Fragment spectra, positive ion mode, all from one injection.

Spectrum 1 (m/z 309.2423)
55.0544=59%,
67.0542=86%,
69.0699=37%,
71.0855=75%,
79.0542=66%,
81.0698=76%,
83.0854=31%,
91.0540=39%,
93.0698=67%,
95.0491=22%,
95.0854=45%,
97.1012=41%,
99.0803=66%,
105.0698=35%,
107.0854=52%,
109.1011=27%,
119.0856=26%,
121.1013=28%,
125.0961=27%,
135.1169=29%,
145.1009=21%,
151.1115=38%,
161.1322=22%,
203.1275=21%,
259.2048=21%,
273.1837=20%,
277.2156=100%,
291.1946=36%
The ion is C19H33O3+. Class: Fatty Acyls. Confidence 1.00. tR 6.4 min.
Peaks:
  277.2156 C18H29O2+ (CH4O lost)
  259.2048 C18H27O+ (CH6O2 lost)
  161.1322 C12H17+
  151.1115 C10H15O+
  145.1009 C11H13+
  135.1169 C10H15+
  125.0961 C8H13O+
  121.1013 C9H13+
  119.0856 C9H11+
  109.1011 C8H13+
  107.0854 C8H11+
  105.0698 C8H9+
  99.0803 C6H11O+
  97.1012 C7H13+
  95.0854 C7H11+
  95.0491 C6H7O+
  93.0698 C7H9+
  91.0540 C7H7+
  83.0854 C6H11+
  81.0698 C6H9+
  79.0542 C6H7+
  71.0855 C5H11+
  69.0699 C5H9+
  67.0542 C5H7+
  55.0544 C4H7+

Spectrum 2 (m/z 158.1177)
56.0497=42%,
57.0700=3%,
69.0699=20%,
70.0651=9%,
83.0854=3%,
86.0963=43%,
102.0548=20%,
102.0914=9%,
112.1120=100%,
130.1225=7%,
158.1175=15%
C8H16NO2+; most likely C8H15NO2 as [M+H]+. No structure assigned. Confidence 0.87. tR 6.4 min.
Structure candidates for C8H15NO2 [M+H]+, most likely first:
  2-(ethenylamino)-4-methylpentanoic acid, C=CNC(CC(C)C)C(=O)O 0.13
  2-methyl-4-(2-methylpropyl)-1,3-oxazolidin-5-one, CC(C)CC1NC(C)OC1=O 0.04
  none of these 0.83
Peaks:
  158.1175 C8H16NO2+ (precursor)
  130.1225 C7H16NO+ (CO lost)
  112.1120 C7H14N+ (CH2O2 lost)
  102.0914 C5H12NO+ (C3H4O lost)
  102.0548 C4H8NO2+ (C4H8 lost)
  86.0963 C5H12N+ (C3H4O2 lost)
  70.0651 C4H8N+ (C4H8O2 lost)
  69.0699 C5H9+ (C3H7NO2 lost)
  56.0497 C3H6N+

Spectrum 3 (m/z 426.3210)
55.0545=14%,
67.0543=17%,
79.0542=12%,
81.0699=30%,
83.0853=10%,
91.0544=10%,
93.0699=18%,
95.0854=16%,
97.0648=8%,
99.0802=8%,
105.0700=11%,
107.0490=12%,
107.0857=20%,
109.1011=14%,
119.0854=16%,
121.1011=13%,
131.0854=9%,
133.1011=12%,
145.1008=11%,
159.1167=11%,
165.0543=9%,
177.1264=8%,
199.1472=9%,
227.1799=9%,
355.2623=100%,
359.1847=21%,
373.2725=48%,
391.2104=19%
Formula C24H40O5, ion [M+NH4]+. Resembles cholic acid (CC(CCC(=O)O)C1CCC2C3C(O)CC4CC(O)CCC4(C)C3CC(O)C12C) but not peak for peak; possibly an isomer. Class: Steroids and steroid derivatives. tR 6.4 min.
Peaks:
  373.2725 C24H37O3+ (2 H2O + NH3 lost)
  355.2623 C24H35O2+ (H9NO3 lost)
  227.1799 C17H23+
  199.1472 C15H19+
  159.1167 C12H15+
  145.1008 C11H13+
  133.1011 C10H13+
  131.0854 C10H11+
  121.1011 C9H13+
  119.0854 C9H11+
  109.1011 C8H13+
  107.0857 C8H11+
  105.0700 C8H9+
  95.0854 C7H11+
  93.0699 C7H9+
  91.0544 C7H7+
  83.0853 C6H11+
  81.0699 C6H9+
  79.0542 C6H7+
  67.0543 C5H7+
  55.0545 C4H7+

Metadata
Organism or sample type: Mus musculus
Mass spectrometer: Q Exactive
Title: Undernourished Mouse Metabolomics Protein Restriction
